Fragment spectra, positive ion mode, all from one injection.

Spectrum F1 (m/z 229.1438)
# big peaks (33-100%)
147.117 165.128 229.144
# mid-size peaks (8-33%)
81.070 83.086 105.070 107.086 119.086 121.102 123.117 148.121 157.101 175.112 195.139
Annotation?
Tentative: FA 12:2;O2 (C12H20O4, [M+H]+). Only the carbons, unsaturation and extra oxygens of the chain are known. Class: fatty acid. Observed at 3.6 min.

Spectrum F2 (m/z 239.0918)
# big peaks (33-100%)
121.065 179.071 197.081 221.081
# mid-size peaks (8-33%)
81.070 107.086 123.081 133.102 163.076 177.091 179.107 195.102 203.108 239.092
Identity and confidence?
Likely formula C12H14O5 ([M+H]+, ion C12H15O5+). Observed at 3.8 min.

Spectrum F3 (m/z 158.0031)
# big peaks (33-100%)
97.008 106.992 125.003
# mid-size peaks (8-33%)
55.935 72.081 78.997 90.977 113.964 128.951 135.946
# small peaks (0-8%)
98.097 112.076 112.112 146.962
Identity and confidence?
No annotation. Observed at 3.8 min.

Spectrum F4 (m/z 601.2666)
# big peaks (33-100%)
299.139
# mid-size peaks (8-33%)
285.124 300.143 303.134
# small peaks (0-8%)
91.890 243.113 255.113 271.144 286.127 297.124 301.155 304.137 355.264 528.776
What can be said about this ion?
Likely formula C33H36N4O7 ([M+H]+, ion C33H37N4O7+). Likely class: Tetrapyrroles and derivatives. Observed at 3.8 min.

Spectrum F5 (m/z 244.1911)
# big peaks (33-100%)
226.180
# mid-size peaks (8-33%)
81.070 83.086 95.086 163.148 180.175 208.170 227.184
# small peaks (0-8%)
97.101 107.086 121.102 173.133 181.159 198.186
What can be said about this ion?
Likely formula C13H25NO3 ([M+H]+, ion C13H26NO3+). Likely class: Fatty Acyls. Observed at 3.8 min.
Structure candidates for C13H25NO3 [M+H]+, most likely first: 13-amino-13-oxotridecanoic acid, NC(=O)CCCCCCCCCCCC(=O)O (in silico): 21%; not listed: 79%

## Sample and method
Organism: Homo sapiens
Mass spectrometer: Q Exactive
Study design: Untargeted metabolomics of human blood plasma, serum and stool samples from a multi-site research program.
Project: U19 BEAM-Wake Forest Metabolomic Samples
